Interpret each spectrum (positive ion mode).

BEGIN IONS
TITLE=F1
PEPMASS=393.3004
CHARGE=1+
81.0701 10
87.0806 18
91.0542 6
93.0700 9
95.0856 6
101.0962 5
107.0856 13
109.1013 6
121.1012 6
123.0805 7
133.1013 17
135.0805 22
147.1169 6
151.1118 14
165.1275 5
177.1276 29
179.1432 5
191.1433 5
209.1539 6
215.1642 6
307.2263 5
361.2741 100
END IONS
Ion formula C24H41O4+; adduct and structure open. Retention 11.4 min.
Annotated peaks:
- 81.0701 C6H9+
- 87.0806 C5H11O+
- 91.0542 C7H7+
- 93.0700 C7H9+
- 95.0856 C7H11+
- 101.0962 C6H13O+
- 107.0856 C8H11+
- 109.1013 C8H13+
- 121.1012 C9H13+
- 123.0805 C8H11O+
- 133.1013 C10H13+
- 135.0805 C9H11O+
- 147.1169 C11H15+
- 151.1118 C10H15O+
- 165.1275 C11H17O+
- 177.1276 C12H17O+
- 179.1432 C12H19O+
- 191.1433 C13H19O+
- 209.1539 C13H21O2+
- 215.1642 C12H23O3+
- 307.2263 C19H31O3+ (C5H10O lost)
- 361.2741 C23H37O3+ (CH4O lost)

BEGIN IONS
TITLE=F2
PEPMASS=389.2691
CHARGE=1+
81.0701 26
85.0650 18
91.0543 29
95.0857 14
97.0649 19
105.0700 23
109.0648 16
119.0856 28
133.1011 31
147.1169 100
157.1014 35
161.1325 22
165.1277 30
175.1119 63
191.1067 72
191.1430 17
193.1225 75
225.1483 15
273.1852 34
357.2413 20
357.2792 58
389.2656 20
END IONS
Ion formula C24H37O4+; adduct and structure open. Retention 11.4 min.
Annotated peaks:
- 81.0701 C6H9+
- 85.0650 C5H9O+
- 91.0543 C7H7+
- 95.0857 C7H11+
- 97.0649 C6H9O+
- 105.0700 C8H9+
- 109.0648 C7H9O+
- 119.0856 C9H11+
- 133.1011 C10H13+
- 147.1169 C11H15+
- 157.1014 C12H13+
- 161.1325 C12H17+
- 165.1277 C11H17O+
- 175.1119 C12H15O+
- 191.1067 C12H15O2+
- 191.1430 C13H19O+
- 193.1225 C12H17O2+
- 225.1483 C13H21O3+
- 273.1852 C18H25O2+
- 389.2656 C24H37O4+ (precursor)

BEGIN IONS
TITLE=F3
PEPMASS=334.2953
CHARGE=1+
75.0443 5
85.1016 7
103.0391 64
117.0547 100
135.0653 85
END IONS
Ion formula C18H40NO4+; adduct and structure open. Retention 11.4 min.
Annotated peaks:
- 75.0443 C3H7O2+
- 85.1016 C6H13+
- 103.0391 C4H7O3+
- 117.0547 C5H9O3+
- 135.0653 C5H11O4+

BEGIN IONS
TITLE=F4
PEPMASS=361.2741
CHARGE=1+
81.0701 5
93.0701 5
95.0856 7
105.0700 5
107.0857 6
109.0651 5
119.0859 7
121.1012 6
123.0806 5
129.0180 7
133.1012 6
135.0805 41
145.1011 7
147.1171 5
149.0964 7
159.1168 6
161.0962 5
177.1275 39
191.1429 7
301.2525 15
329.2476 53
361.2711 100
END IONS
Not annotated. Retention 11.4 min.

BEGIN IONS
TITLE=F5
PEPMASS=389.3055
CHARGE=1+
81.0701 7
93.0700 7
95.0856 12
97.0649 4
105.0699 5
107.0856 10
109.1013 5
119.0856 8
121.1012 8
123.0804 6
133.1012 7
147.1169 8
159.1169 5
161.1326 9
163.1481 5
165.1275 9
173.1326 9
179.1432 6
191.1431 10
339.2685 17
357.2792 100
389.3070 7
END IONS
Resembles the [M+H-H2O]+ spectrum of ChenoDeoxyCholic acid (CC(CCC(=O)O)C1CCC2C3C(O)CC4CC(O)CCC4(C)C3CCC12C, m/z 375.2894); the precursor differs by +CH2. (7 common, 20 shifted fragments) That gives C25H41O3+. The link is tentative. Retention 11.4 min.
Annotated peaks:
- 81.0701 C6H9+
- 93.0700 C7H9+
- 95.0856 C7H11+
- 105.0699 C8H9+
- 107.0856 C8H11+
- 109.1013 C8H13+
- 119.0856 C9H11+
- 121.1012 C9H13+
- 133.1012 C10H13+
- 147.1169 C11H15+
- 159.1169 C12H15+
- 161.1326 C12H17+
- 163.1481 C12H19+
- 173.1326 C13H17+
- 191.1431 C13H19O+
- 339.2685 C24H35O+ (CH6O2 lost)
- 357.2792 C24H37O2+ (CH4O lost)
- 389.3070 C25H41O3+ (precursor)

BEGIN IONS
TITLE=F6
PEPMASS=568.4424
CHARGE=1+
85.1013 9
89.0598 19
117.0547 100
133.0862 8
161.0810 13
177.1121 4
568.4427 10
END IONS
Ion C29H62NO9+, likely [M+NH4]+ of C29H58O9; structure open. Class: Carboxylic acids and derivatives. Retention 11.5 min.
Ranked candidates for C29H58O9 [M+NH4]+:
- CCCCCCCCCCCCCCOCCOCCOCCOCCOCCOCCOCC(=O)OC (in silico) 0.21
- not listed 0.79
Annotated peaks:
- 85.1013 C6H13+
- 89.0598 C4H9O2+
- 117.0547 C5H9O3+
- 133.0862 C6H13O3+
- 161.0810 C7H13O4+
- 177.1121 C8H17O4+
- 568.4427 C29H62NO9+ (precursor)

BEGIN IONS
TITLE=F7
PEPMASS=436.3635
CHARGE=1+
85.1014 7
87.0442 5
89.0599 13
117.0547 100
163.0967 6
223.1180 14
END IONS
Ion C23H50NO6+, likely [M+NH4]+ of C23H46O6; structure open. Retention 11.5 min.
Ranked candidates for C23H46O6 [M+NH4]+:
- CCCCCCCCCCCCCCOCCOCCOCCOCC(=O)OC (in silico) 0.20
- not listed 0.80
Annotated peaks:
- 85.1014 C6H13+
- 87.0442 C4H7O2+
- 117.0547 C5H9O3+
- 163.0967 C7H15O4+
- 223.1180 C9H19O6+

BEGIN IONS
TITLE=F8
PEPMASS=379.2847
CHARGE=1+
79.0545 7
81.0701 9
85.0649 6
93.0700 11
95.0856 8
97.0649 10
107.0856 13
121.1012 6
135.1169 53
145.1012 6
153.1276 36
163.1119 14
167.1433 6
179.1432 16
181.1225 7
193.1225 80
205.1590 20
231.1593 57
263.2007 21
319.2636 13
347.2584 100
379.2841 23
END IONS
Ion formula C23H39O4+; adduct and structure open. Retention 11.6 min.
Annotated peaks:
- 79.0545 C6H7+
- 81.0701 C6H9+
- 85.0649 C5H9O+
- 93.0700 C7H9+
- 95.0856 C7H11+
- 97.0649 C6H9O+
- 107.0856 C8H11+
- 121.1012 C9H13+
- 135.1169 C10H15+
- 145.1012 C11H13+
- 153.1276 C10H17O+
- 163.1119 C11H15O+
- 167.1433 C11H19O+
- 179.1432 C12H19O+
- 181.1225 C11H17O2+
- 193.1225 C12H17O2+
- 205.1590 C14H21O+
- 231.1593 C12H23O4+
- 263.2007 C17H27O2+
- 319.2636 C21H35O2+ (C2H4O2 lost)
- 347.2584 C22H35O3+ (CH4O lost)
- 379.2841 C23H39O4+ (precursor)

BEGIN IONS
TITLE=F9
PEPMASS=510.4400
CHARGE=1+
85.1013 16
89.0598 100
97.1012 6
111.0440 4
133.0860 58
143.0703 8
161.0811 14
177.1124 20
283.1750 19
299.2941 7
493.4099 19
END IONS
Ion C27H60NO7+, likely [M+NH4]+ of C27H56O7; structure open. Class: Organooxygen compounds. Retention 11.6 min.
Ranked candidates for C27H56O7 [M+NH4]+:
- CCCCCCCCCCCCCCCOCCOCCOCCOCCOCCOCCO 0.50
- not listed 0.50
Annotated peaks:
- 85.1013 C6H13+
- 97.1012 C7H13+
- 111.0440 C6H7O2+
- 143.0703 C7H11O3+
- 161.0811 C7H13O4+
- 283.1750 C12H27O7+
- 493.4099 C27H57O7+ (NH3 lost)

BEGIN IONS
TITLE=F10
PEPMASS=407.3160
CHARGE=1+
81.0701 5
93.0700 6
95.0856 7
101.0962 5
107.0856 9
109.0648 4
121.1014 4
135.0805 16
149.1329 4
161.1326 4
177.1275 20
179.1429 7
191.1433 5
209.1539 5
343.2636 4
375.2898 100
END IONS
Ion formula C25H43O4+; adduct and structure open. Retention 11.6 min.
Annotated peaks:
- 81.0701 C6H9+
- 93.0700 C7H9+
- 95.0856 C7H11+
- 101.0962 C6H13O+
- 107.0856 C8H11+
- 109.0648 C7H9O+
- 121.1014 C9H13+
- 135.0805 C9H11O+
- 149.1329 C11H17+
- 161.1326 C12H17+
- 177.1275 C12H17O+
- 179.1429 C12H19O+
- 191.1433 C13H19O+
- 209.1539 C13H21O2+
- 343.2636 C23H35O2+ (C2H8O2 lost)
- 375.2898 C24H39O3+ (CH4O lost)

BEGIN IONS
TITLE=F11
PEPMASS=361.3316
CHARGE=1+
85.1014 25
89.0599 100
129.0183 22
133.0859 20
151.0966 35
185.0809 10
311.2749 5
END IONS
Ion C21H45O4+, likely [M+H]+ of C21H44O4; structure open. Class: Organooxygen compounds. Retention 11.6 min.
Ranked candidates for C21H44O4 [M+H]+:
- 2-[2-(2-pentadecoxyethoxy)ethoxy]ethanol, CCCCCCCCCCCCCCCOCCOCCOCCO 0.43
- not listed 0.57
Annotated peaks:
- 85.1014 C6H13+
- 151.0966 C6H15O4+

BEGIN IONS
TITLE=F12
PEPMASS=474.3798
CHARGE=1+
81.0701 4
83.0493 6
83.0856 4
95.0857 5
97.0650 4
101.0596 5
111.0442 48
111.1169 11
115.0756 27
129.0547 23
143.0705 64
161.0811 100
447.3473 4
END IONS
Ion C26H52NO6+, likely [M+NH4]+ of C26H48O6; structure open. Class: Fatty Acyls. Retention 11.7 min.
Annotated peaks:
- 81.0701 C6H9+
- 83.0493 C5H7O+
- 83.0856 C6H11+
- 95.0857 C7H11+
- 97.0650 C6H9O+
- 101.0596 C5H9O2+
- 111.0442 C6H7O2+
- 111.1169 C8H15+
- 115.0756 C6H11O2+
- 129.0547 C6H9O3+
- 143.0705 C7H11O3+
- 161.0811 C7H13O4+

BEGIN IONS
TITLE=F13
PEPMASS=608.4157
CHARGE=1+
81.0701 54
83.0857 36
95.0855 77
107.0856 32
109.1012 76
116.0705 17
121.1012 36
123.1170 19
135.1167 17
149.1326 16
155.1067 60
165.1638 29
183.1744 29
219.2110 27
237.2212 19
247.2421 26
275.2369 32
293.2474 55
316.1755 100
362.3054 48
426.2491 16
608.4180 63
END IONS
Ion formula C34H58NO8+; adduct and structure open. Retention 11.7 min.
Annotated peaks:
- 81.0701 C6H9+
- 83.0857 C6H11+
- 95.0855 C7H11+
- 107.0856 C8H11+
- 109.1012 C8H13+
- 116.0705 C5H10NO2+
- 121.1012 C9H13+
- 123.1170 C9H15+
- 135.1167 C10H15+
- 149.1326 C11H17+
- 155.1067 C9H15O2+
- 165.1638 C12H21+
- 183.1744 C12H23O+
- 219.2110 C16H27+
- 237.2212 C16H29O+
- 247.2421 C18H31+
- 275.2369 C19H31O+
- 293.2474 C19H33O2+
- 316.1755 C15H26NO6+
- 362.3054 C23H40NO2+
- 426.2491 C22H36NO7+
- 608.4180 C34H58NO8+ (precursor)

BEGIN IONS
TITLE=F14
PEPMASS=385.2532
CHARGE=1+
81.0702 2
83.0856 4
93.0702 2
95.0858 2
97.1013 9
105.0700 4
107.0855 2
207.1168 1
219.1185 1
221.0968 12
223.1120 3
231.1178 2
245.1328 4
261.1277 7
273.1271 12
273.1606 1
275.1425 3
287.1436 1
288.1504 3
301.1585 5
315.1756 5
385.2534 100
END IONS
Formula only (level 4): ion C28H33O+; adduct uncertain. Retention 11.7 min.
Annotated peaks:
- 81.0702 C6H9+
- 83.0856 C6H11+
- 93.0702 C7H9+
- 95.0858 C7H11+
- 97.1013 C7H13+
- 105.0700 C8H9+
- 107.0855 C8H11+
- 207.1168 C16H15+
- 221.0968 C16H13O+
- 223.1120 C16H15O+
- 231.1178 C18H15+
- 245.1328 C19H17+
- 261.1277 C19H17O+
- 273.1271 C20H17O+
- 275.1425 C20H19O+
- 287.1436 C21H19O+ (C7H14 lost)
- 288.1504 C21H20O+•
- 301.1585 C22H21O+ (C6H12 lost)
- 315.1756 C23H23O+ (C5H10 lost)
- 385.2534 C28H33O+ (precursor)

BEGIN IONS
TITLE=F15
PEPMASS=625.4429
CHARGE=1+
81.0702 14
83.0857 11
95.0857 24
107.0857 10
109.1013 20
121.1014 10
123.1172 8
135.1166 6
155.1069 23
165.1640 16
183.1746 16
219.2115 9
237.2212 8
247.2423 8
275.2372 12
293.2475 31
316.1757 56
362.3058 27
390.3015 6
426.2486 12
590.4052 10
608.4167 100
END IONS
Ion C34H61N2O8+, likely [M+NH4]+ of C34H57NO8; structure open. Retention 11.7 min.
Annotated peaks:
- 81.0702 C6H9+
- 83.0857 C6H11+
- 95.0857 C7H11+
- 107.0857 C8H11+
- 109.1013 C8H13+
- 121.1014 C9H13+
- 123.1172 C9H15+
- 135.1166 C10H15+
- 155.1069 C9H15O2+
- 165.1640 C12H21+
- 183.1746 C12H23O+
- 219.2115 C16H27+
- 237.2212 C16H29O+
- 247.2423 C18H31+
- 275.2372 C19H31O+
- 293.2475 C19H33O2+
- 316.1757 C15H26NO6+
- 362.3058 C23H40NO2+
- 390.3015 C24H40NO3+
- 426.2486 C22H36NO7+
- 590.4052 C34H56NO7+ (H2O + NH3 lost)
- 608.4167 C34H58NO8+ (NH3 lost)

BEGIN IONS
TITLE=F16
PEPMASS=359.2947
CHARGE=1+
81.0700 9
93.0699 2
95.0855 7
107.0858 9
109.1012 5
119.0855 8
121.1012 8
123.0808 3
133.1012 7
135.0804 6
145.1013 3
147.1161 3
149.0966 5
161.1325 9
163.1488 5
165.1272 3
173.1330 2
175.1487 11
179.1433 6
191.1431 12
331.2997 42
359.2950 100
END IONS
Ion formula C24H39O2+; adduct and structure open. Retention 11.7 min.
Annotated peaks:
- 81.0700 C6H9+
- 93.0699 C7H9+
- 95.0855 C7H11+
- 107.0858 C8H11+
- 109.1012 C8H13+
- 119.0855 C9H11+
- 121.1012 C9H13+
- 123.0808 C8H11O+
- 133.1012 C10H13+
- 135.0804 C9H11O+
- 145.1013 C11H13+
- 147.1161 C11H15+
- 149.0966 C10H13O+
- 161.1325 C12H17+
- 163.1488 C12H19+
- 165.1272 C11H17O+
- 173.1330 C13H17+
- 175.1487 C13H19+
- 179.1433 C12H19O+
- 191.1431 C13H19O+
- 331.2997 C23H39O+ (CO lost)
- 359.2950 C24H39O2+ (precursor)

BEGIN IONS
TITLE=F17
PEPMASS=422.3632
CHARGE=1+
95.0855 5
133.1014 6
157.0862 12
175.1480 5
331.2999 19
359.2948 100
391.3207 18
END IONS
Ion formula C26H48NO3+; adduct and structure open. Retention 11.7 min.
Annotated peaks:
- 95.0855 C7H11+
- 133.1014 C10H13+
- 157.0862 C8H13O3+
- 175.1480 C13H19+
- 331.2999 C23H39O+ (C3H9NO2 lost)
- 359.2948 C24H39O2+ (C2H9NO lost)
- 391.3207 C25H43O3+ (CH5N lost)

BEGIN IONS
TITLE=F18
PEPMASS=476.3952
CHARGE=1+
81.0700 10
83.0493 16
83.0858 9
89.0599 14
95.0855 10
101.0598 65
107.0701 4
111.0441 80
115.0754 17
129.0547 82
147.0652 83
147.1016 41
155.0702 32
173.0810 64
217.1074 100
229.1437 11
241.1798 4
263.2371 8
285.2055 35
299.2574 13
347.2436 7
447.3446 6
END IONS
Ion C26H54NO6+, likely [M+NH4]+ of C26H50O6; structure open. Retention 11.8 min.
Annotated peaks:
- 81.0700 C6H9+
- 83.0493 C5H7O+
- 83.0858 C6H11+
- 95.0855 C7H11+
- 101.0598 C5H9O2+
- 107.0701 C4H11O3+
- 111.0441 C6H7O2+
- 115.0754 C6H11O2+
- 129.0547 C6H9O3+
- 147.0652 C6H11O4+
- 147.1016 C7H15O3+
- 155.0702 C8H11O3+
- 173.0810 C8H13O4+
- 217.1074 C10H17O5+
- 229.1437 C12H21O4+
- 241.1798 C14H25O3+
- 299.2574 C18H35O3+
- 347.2436 C18H35O6+

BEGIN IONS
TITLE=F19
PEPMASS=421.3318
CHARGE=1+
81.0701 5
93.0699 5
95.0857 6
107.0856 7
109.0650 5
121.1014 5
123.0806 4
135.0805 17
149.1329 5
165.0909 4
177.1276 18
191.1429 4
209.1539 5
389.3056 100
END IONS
Ion formula C26H45O4+; adduct and structure open. Retention 11.8 min.
Annotated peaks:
- 81.0701 C6H9+
- 93.0699 C7H9+
- 95.0857 C7H11+
- 107.0856 C8H11+
- 109.0650 C7H9O+
- 121.1014 C9H13+
- 123.0806 C8H11O+
- 135.0805 C9H11O+
- 149.1329 C11H17+
- 165.0909 C10H13O2+
- 177.1276 C12H17O+
- 191.1429 C13H19O+
- 209.1539 C13H21O2+
- 389.3056 C25H41O3+ (CH4O lost)

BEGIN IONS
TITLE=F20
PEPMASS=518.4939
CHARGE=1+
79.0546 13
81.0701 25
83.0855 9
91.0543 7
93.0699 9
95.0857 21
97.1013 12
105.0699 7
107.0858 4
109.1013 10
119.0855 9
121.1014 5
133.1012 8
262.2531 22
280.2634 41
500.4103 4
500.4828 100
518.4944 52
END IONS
Ion formula C34H64NO2+; adduct and structure open. Retention 11.8 min.
Annotated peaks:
- 79.0546 C6H7+
- 81.0701 C6H9+
- 83.0855 C6H11+
- 91.0543 C7H7+
- 93.0699 C7H9+
- 95.0857 C7H11+
- 97.1013 C7H13+
- 105.0699 C8H9+
- 107.0858 C8H11+
- 109.1013 C8H13+
- 119.0855 C9H11+
- 121.1014 C9H13+
- 133.1012 C10H13+
- 262.2531 C18H32N+
- 280.2634 C18H34NO+
- 500.4828 C34H62NO+ (H2O lost)
- 518.4944 C34H64NO2+ (precursor)

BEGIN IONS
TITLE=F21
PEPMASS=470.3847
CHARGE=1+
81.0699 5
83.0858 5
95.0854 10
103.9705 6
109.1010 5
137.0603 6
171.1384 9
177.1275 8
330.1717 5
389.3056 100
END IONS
Tentative composition C27H52NO5+. Another ion of the same compound would help confirm this. Retention 11.8 min.
Annotated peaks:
- 81.0699 C6H9+
- 83.0858 C6H11+
- 95.0854 C7H11+
- 109.1010 C8H13+
- 137.0603 C8H9O2+
- 171.1384 C10H19O2+
- 177.1275 C12H17O+
- 389.3056 C25H41O3+ (C2H11NO2 lost)

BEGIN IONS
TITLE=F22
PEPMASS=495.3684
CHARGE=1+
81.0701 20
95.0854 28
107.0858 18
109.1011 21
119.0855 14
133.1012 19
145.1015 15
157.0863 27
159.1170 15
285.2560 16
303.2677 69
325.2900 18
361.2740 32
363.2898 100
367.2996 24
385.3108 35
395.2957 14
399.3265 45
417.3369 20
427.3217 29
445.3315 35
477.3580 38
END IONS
Ion formula C29H51O6+; adduct and structure open. Retention 11.8 min.
Annotated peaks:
- 81.0701 C6H9+
- 95.0854 C7H11+
- 107.0858 C8H11+
- 109.1011 C8H13+
- 119.0855 C9H11+
- 133.1012 C10H13+
- 145.1015 C11H13+
- 157.0863 C8H13O3+
- 159.1170 C12H15+
- 303.2677 C21H35O+
- 361.2740 C23H37O3+
- 363.2898 C23H39O3+
- 367.2996 C26H39O+
- 385.3108 C26H41O2+
- 395.2957 C27H39O2+
- 399.3265 C27H43O2+ (C2H8O4 lost)
- 417.3369 C27H45O3+ (C2H6O3 lost)
- 427.3217 C28H43O3+ (CH8O3 lost)
- 445.3315 C28H45O4+ (CH6O2 lost)
- 477.3580 C29H49O5+ (H2O lost)

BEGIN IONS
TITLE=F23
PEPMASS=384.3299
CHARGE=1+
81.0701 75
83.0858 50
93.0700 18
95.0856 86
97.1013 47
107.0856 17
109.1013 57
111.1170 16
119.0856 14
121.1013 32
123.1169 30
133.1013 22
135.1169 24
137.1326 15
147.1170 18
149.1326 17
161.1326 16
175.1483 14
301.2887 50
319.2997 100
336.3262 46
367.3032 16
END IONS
Ion C23H46NOS+, likely [M+H]+ of C23H45NOS; structure open. Retention 11.9 min.
Annotated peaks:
- 81.0701 C6H9+
- 83.0858 C6H11+
- 93.0700 C7H9+
- 95.0856 C7H11+
- 97.1013 C7H13+
- 107.0856 C8H11+
- 109.1013 C8H13+
- 111.1170 C8H15+
- 119.0856 C9H11+
- 121.1013 C9H13+
- 123.1169 C9H15+
- 133.1013 C10H13+
- 135.1169 C10H15+
- 137.1326 C10H17+
- 147.1170 C11H15+
- 149.1326 C11H17+
- 161.1326 C12H17+
- 175.1483 C13H19+
- 301.2887 C22H37+ (CH9NOS lost)
- 319.2997 C22H39O+ (CH7NS lost)
- 336.3262 C22H42NO+ (CH4S lost)
- 367.3032 C23H43OS+ (NH3 lost)

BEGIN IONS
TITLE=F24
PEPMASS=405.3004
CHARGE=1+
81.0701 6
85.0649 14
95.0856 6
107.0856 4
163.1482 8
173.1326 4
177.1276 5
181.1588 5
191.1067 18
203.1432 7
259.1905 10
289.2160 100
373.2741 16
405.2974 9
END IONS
Ion formula C25H41O4+; adduct and structure open. Retention 11.9 min.
Annotated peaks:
- 81.0701 C6H9+
- 85.0649 C5H9O+
- 95.0856 C7H11+
- 107.0856 C8H11+
- 163.1482 C12H19+
- 173.1326 C13H17+
- 177.1276 C12H17O+
- 181.1588 C12H21O+
- 191.1067 C12H15O2+
- 203.1432 C14H19O+
- 259.1905 C14H27O4+
- 289.2160 C19H29O2+
- 373.2741 C24H37O3+ (CH4O lost)
- 405.2974 C25H41O4+ (precursor)

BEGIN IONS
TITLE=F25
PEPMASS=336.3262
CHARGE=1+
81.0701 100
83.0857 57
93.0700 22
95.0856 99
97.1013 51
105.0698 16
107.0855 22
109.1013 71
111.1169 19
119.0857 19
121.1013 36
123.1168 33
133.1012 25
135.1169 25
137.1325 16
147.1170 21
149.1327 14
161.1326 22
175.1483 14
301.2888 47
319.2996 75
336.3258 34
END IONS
Ion formula C22H42NO+; adduct and structure open. Retention 11.9 min.
Annotated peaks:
- 81.0701 C6H9+
- 83.0857 C6H11+
- 93.0700 C7H9+
- 95.0856 C7H11+
- 97.1013 C7H13+
- 105.0698 C8H9+
- 107.0855 C8H11+
- 109.1013 C8H13+
- 111.1169 C8H15+
- 119.0857 C9H11+
- 121.1013 C9H13+
- 123.1168 C9H15+
- 133.1012 C10H13+
- 135.1169 C10H15+
- 137.1325 C10H17+
- 147.1170 C11H15+
- 149.1327 C11H17+
- 161.1326 C12H17+
- 175.1483 C13H19+
- 301.2888 C22H37+ (H2O + NH3 lost)
- 319.2996 C22H39O+ (NH3 lost)
- 336.3258 C22H42NO+ (precursor)

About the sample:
Source given for the study: environmental samples
MS platform: Q Exactive
Extract: solid-phase extraction (PPL)
Setting: coral reef, Moorea
Material: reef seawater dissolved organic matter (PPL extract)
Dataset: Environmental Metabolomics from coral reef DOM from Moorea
